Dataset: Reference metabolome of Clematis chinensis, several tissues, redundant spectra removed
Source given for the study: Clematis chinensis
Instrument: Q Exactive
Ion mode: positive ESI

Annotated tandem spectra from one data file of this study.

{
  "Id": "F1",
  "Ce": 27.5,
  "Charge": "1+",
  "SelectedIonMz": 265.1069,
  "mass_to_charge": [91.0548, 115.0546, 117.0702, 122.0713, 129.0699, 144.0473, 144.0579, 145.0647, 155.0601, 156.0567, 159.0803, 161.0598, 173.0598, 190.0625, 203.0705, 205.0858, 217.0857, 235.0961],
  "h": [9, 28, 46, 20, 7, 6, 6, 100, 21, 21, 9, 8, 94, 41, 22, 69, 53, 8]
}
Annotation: The ion is C14H17O5+.
Assigned peaks: 91.0548: C7H7+; 115.0546: C9H7+; 117.0702: C9H9+; 129.0699: C10H9+; 145.0647: C10H9O+; 156.0567: C11H8O+•; 159.0803: C11H11O+; 161.0598: C10H9O2+; 173.0598: C11H9O2+; 190.0625: C11H10O3+•; 203.0705: C12H11O3+; 205.0858: C12H13O3+; 217.0857: C13H13O3+; 235.0961: C13H15O4+

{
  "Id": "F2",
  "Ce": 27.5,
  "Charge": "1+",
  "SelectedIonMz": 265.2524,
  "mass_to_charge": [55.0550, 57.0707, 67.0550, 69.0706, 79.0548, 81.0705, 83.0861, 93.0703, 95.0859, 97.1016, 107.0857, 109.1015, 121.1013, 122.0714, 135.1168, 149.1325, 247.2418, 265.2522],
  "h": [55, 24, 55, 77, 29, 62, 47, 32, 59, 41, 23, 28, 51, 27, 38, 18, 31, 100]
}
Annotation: FA 18:1, C18H34O2, [M+H-H2O]+ (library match).
Assigned peaks: 55.0550: C4H7+; 57.0707: C4H9+; 67.0550: C5H7+; 69.0706: C5H9+; 79.0548: C6H7+; 81.0705: C6H9+; 83.0861: C6H11+; 93.0703: C7H9+; 95.0859: C7H11+; 97.1016: C7H13+; 107.0857: C8H11+; 109.1015: C8H13+; 121.1013: C9H13+; 135.1168: C10H15+; 149.1325: C11H17+; 247.2418: C18H31+; 265.2522: precursor

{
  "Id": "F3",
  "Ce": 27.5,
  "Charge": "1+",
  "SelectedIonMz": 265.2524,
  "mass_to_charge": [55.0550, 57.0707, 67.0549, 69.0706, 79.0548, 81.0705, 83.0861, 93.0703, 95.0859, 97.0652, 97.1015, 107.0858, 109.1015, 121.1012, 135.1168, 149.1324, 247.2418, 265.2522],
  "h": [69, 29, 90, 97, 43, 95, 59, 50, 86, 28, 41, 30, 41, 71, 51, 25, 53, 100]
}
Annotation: Lipid FA 18:1 (C18H34O2, [M+H-H2O]+), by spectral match.
Assigned peaks: 55.0550: C4H7+; 57.0707: C4H9+; 67.0549: C5H7+; 69.0706: C5H9+; 79.0548: C6H7+; 81.0705: C6H9+; 83.0861: C6H11+; 93.0703: C7H9+; 95.0859: C7H11+; 97.0652: C6H9O+; 97.1015: C7H13+; 107.0858: C8H11+; 109.1015: C8H13+; 121.1012: C9H13+; 135.1168: C10H15+; 149.1324: C11H17+; 247.2418: C18H31+; 265.2522: precursor

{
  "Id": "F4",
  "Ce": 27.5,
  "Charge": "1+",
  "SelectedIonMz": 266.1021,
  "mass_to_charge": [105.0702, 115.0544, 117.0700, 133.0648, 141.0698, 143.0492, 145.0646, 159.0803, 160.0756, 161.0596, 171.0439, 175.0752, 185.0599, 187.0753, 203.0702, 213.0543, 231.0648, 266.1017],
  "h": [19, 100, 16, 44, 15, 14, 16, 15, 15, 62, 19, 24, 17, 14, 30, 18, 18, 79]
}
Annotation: The ion is C13H16NO5+.
Assigned peaks: 105.0702: C8H9+; 115.0544: C9H7+; 117.0700: C9H9+; 133.0648: C9H9O+; 141.0698: C11H9+; 143.0492: C10H7O+; 145.0646: C10H9O+; 159.0803: C11H11O+; 160.0756: C10H10NO+; 161.0596: C10H9O2+; 171.0439: C11H7O2+; 175.0752: C11H11O2+; 185.0599: C12H9O2+; 187.0753: C12H11O2+; 203.0702: C12H11O3+; 213.0543: C13H9O3+; 231.0648: C13H11O4+; 266.1017: precursor

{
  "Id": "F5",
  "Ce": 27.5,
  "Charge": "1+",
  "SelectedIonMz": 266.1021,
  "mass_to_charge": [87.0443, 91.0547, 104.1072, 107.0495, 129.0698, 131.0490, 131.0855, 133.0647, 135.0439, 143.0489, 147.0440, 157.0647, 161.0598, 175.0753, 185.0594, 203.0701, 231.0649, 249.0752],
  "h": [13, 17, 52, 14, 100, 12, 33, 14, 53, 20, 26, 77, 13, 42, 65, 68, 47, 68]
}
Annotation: The ion is C13H16NO5+.
Assigned peaks: 87.0443: C4H7O2+; 91.0547: C7H7+; 107.0495: C7H7O+; 129.0698: C10H9+; 131.0490: C9H7O+; 131.0855: C10H11+; 133.0647: C9H9O+; 135.0439: C8H7O2+; 143.0489: C10H7O+; 147.0440: C9H7O2+; 157.0647: C11H9O+; 161.0598: C10H9O2+; 175.0753: C11H11O2+; 185.0594: C12H9O2+; 203.0701: C12H11O3+; 231.0649: C13H11O4+; 249.0752: C13H13O5+

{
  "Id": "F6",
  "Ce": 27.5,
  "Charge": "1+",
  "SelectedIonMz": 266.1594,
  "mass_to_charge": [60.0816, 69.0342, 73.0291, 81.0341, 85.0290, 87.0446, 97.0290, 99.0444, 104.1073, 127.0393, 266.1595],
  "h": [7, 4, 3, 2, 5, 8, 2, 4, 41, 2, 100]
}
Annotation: Ion C11H24NO6+, likely [M]+ of C11H24NO6; structure open. Class: Organooxygen compounds.
Candidates for C11H24NO6 [M]+, with the chance of each: C[N+](C)(C)CCOC1OC(CO)C(O)C(O)C1O, p=0.45; C[N+](C)(C)CCOCC1OC(O)C(O)C(O)C1O, p=0.19; not listed, p=0.36
Assigned peaks: 60.0816: C3H10N+; 69.0342: C4H5O+; 73.0291: C3H5O2+; 85.0290: C4H5O2+; 87.0446: C4H7O2+; 97.0290: C5H5O2+; 99.0444: C5H7O2+; 104.1073: C5H14NO+; 127.0393: C6H7O3+; 266.1595: precursor

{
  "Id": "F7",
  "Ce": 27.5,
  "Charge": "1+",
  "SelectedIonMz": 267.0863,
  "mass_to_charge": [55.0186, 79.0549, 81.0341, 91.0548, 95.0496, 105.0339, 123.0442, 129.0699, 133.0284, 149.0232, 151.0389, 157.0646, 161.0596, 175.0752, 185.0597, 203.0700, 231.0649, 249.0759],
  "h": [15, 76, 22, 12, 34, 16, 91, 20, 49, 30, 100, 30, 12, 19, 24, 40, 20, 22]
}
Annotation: The ion is C13H15O6+.
Assigned peaks: 55.0186: C3H3O+; 79.0549: C6H7+; 81.0341: C5H5O+; 91.0548: C7H7+; 95.0496: C6H7O+; 105.0339: C7H5O+; 123.0442: C7H7O2+; 129.0699: C10H9+; 133.0284: C8H5O2+; 149.0232: C8H5O3+; 151.0389: C8H7O3+; 157.0646: C11H9O+; 161.0596: C10H9O2+; 175.0752: C11H11O2+; 185.0597: C12H9O2+; 203.0700: C12H11O3+; 231.0649: C13H11O4+; 249.0759: C13H13O5+

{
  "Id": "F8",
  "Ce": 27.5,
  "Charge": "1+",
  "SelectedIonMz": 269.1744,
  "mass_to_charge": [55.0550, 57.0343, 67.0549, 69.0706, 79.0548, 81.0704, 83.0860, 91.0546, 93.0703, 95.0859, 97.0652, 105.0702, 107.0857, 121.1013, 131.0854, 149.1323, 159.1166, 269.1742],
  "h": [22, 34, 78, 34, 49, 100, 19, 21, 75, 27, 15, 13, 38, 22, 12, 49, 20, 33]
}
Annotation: The ion is C15H25O4+.
Assigned peaks: 55.0550: C4H7+; 57.0343: C3H5O+; 67.0549: C5H7+; 69.0706: C5H9+; 79.0548: C6H7+; 81.0704: C6H9+; 83.0860: C6H11+; 91.0546: C7H7+; 93.0703: C7H9+; 95.0859: C7H11+; 97.0652: C6H9O+; 105.0702: C8H9+; 107.0857: C8H11+; 121.1013: C9H13+; 131.0854: C10H11+; 149.1323: C11H17+; 159.1166: C12H15+; 269.1742: precursor

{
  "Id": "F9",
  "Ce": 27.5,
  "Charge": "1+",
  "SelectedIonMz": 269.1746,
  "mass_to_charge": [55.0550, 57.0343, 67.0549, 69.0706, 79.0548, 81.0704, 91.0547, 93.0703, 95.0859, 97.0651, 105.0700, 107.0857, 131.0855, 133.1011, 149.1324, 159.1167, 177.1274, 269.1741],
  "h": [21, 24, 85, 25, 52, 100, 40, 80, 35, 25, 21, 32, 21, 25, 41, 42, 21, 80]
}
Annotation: The ion is C15H25O4+.
Assigned peaks: 55.0550: C4H7+; 57.0343: C3H5O+; 67.0549: C5H7+; 69.0706: C5H9+; 79.0548: C6H7+; 81.0704: C6H9+; 91.0547: C7H7+; 93.0703: C7H9+; 95.0859: C7H11+; 97.0651: C6H9O+; 105.0700: C8H9+; 107.0857: C8H11+; 131.0855: C10H11+; 133.1011: C10H13+; 149.1324: C11H17+; 159.1167: C12H15+; 177.1274: C12H17O+; 269.1741: precursor

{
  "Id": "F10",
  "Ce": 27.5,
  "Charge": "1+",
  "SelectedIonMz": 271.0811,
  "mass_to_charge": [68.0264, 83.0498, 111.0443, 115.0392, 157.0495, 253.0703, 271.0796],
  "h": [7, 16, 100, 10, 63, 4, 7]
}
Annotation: Ion C12H15O7+, likely [M+H]+ of C12H14O7; structure open.
Assigned peaks: 83.0498: C5H7O+; 111.0443: C6H7O2+; 115.0392: C5H7O3+; 157.0495: C7H9O4+; 253.0703: C12H13O6+; 271.0796: precursor

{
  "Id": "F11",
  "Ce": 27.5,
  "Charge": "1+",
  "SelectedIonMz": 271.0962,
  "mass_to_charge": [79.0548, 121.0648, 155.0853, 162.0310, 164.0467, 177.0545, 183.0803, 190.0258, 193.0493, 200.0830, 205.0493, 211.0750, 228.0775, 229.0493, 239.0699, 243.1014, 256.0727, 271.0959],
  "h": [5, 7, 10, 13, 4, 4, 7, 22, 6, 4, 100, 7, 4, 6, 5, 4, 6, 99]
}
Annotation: The ion is C16H15O4+.
Assigned peaks: 79.0548: C6H7+; 121.0648: C8H9O+; 155.0853: C12H11+; 162.0310: C9H6O3+•; 183.0803: C13H11O+; 190.0258: C10H6O4+•; 193.0493: C10H9O4+; 205.0493: C11H9O4+; 211.0750: C14H11O2+; 229.0493: C13H9O4+; 239.0699: C15H11O3+; 243.1014: C15H15O3+; 271.0959: precursor

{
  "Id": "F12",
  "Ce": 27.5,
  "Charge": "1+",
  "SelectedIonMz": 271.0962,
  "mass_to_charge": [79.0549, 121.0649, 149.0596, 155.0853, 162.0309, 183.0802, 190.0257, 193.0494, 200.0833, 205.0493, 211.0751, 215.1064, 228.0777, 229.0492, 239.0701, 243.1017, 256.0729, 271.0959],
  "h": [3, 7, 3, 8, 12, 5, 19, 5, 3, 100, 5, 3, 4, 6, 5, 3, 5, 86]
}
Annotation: The ion is C16H15O4+.
Assigned peaks: 121.0649: C8H9O+; 155.0853: C12H11+; 162.0309: C9H6O3+•; 183.0802: C13H11O+; 190.0257: C10H6O4+•; 193.0494: C10H9O4+; 205.0493: C11H9O4+; 211.0751: C14H11O2+; 229.0492: C13H9O4+; 239.0701: C15H11O3+; 271.0959: precursor

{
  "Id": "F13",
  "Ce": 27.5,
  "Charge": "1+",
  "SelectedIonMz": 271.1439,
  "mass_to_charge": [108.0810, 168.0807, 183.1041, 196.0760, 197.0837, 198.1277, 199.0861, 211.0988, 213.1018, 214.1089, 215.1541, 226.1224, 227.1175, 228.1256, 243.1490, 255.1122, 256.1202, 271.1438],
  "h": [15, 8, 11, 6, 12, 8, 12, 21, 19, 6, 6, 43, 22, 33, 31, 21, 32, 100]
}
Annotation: Ion C16H19N2O2+, likely [M+H]+ of C16H18N2O2; structure open.
Assigned peaks: 108.0810: C7H10N+; 168.0807: C12H10N+; 183.1041: C13H13N+•; 196.0760: C13H10NO+; 197.0837: C13H11NO+•; 198.1277: C14H16N+; 199.0861: C12H11N2O+; 211.0988: C14H13NO+•; 213.1018: C13H13N2O+; 215.1541: C14H19N2+; 226.1224: C15H16NO+; 227.1175: C14H15N2O+; 228.1256: C14H16N2O+•; 243.1490: C15H19N2O+; 255.1122: C15H15N2O2+; 256.1202: C15H16N2O2+•; 271.1438: precursor

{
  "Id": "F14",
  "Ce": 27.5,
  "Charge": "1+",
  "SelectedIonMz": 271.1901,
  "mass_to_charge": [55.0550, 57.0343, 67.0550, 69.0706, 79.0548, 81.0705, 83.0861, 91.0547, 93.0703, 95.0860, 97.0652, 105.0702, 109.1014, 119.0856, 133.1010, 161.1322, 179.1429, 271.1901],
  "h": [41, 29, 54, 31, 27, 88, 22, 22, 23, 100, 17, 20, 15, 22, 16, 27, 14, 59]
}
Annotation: The ion is C15H27O4+.
Assigned peaks: 55.0550: C4H7+; 57.0343: C3H5O+; 67.0550: C5H7+; 69.0706: C5H9+; 79.0548: C6H7+; 81.0705: C6H9+; 83.0861: C6H11+; 91.0547: C7H7+; 93.0703: C7H9+; 95.0860: C7H11+; 97.0652: C6H9O+; 105.0702: C8H9+; 109.1014: C8H13+; 119.0856: C9H11+; 133.1010: C10H13+; 161.1322: C12H17+; 179.1429: C12H19O+; 271.1901: precursor

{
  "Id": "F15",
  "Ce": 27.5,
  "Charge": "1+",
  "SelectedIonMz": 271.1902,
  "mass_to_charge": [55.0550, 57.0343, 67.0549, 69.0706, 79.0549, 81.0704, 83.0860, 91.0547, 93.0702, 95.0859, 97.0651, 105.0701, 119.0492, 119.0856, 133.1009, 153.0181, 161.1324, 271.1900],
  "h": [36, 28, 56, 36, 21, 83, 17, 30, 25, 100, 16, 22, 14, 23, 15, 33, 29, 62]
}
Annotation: The ion is C15H27O4+.
Assigned peaks: 55.0550: C4H7+; 57.0343: C3H5O+; 67.0549: C5H7+; 69.0706: C5H9+; 79.0549: C6H7+; 81.0704: C6H9+; 83.0860: C6H11+; 91.0547: C7H7+; 93.0702: C7H9+; 95.0859: C7H11+; 97.0651: C6H9O+; 105.0701: C8H9+; 119.0492: C8H7O+; 119.0856: C9H11+; 133.1009: C10H13+; 161.1324: C12H17+; 271.1900: precursor

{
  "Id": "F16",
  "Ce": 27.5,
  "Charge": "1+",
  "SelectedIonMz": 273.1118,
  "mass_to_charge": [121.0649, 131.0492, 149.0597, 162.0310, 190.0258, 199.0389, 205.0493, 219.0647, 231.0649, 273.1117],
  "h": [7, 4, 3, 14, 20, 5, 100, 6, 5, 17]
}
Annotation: The ion is C16H17O4+.
Assigned peaks: 121.0649: C8H9O+; 162.0310: C9H6O3+•; 190.0258: C10H6O4+•; 199.0389: C12H7O3+; 205.0493: C11H9O4+; 219.0647: C12H11O4+; 231.0649: C13H11O4+; 273.1117: precursor

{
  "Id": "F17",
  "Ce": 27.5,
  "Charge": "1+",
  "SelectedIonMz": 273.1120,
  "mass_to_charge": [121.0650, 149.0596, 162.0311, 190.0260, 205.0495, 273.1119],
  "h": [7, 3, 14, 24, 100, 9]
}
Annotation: The ion is C16H17O4+.
Assigned peaks: 121.0650: C8H9O+; 162.0311: C9H6O3+•; 190.0260: C10H6O4+•; 205.0495: C11H9O4+; 273.1119: precursor

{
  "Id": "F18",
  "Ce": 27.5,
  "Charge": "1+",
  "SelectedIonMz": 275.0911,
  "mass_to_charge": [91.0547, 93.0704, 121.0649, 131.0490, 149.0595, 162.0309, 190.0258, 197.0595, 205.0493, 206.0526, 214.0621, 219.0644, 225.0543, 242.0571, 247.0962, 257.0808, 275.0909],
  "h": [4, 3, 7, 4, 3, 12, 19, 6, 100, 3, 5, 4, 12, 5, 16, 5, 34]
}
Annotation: Ion C15H15O5+, likely [M+H]+ of C15H14O5; structure open.
Assigned peaks: 121.0649: C8H9O+; 162.0309: C9H6O3+•; 190.0258: C10H6O4+•; 197.0595: C13H9O2+; 205.0493: C11H9O4+; 225.0543: C14H9O3+; 247.0962: C14H15O4+; 257.0808: C15H13O4+; 275.0909: precursor

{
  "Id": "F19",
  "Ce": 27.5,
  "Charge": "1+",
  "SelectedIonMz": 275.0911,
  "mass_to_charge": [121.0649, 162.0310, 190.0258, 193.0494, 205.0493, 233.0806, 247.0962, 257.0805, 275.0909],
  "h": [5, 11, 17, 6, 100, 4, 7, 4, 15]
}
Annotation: Ion C15H15O5+, likely [M+H]+ of C15H14O5; structure open. Class: Coumarins and derivatives.
Assigned peaks: 121.0649: C8H9O+; 162.0310: C9H6O3+•; 190.0258: C10H6O4+•; 193.0494: C10H9O4+; 205.0493: C11H9O4+; 233.0806: C13H13O4+; 247.0962: C14H15O4+; 257.0805: C15H13O4+; 275.0909: precursor

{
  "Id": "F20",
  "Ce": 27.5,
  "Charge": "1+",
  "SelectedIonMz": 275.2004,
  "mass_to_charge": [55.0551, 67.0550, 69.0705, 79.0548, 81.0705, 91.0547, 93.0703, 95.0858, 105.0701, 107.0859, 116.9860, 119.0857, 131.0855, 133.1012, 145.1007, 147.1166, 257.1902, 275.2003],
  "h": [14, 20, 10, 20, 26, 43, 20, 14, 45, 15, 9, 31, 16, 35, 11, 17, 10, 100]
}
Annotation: The ion is C18H27O2+.
Assigned peaks: 55.0551: C4H7+; 67.0550: C5H7+; 69.0705: C5H9+; 79.0548: C6H7+; 81.0705: C6H9+; 91.0547: C7H7+; 93.0703: C7H9+; 95.0858: C7H11+; 105.0701: C8H9+; 107.0859: C8H11+; 119.0857: C9H11+; 131.0855: C10H11+; 133.1012: C10H13+; 145.1007: C11H13+; 147.1166: C11H15+; 257.1902: C18H25O+; 275.2003: precursor
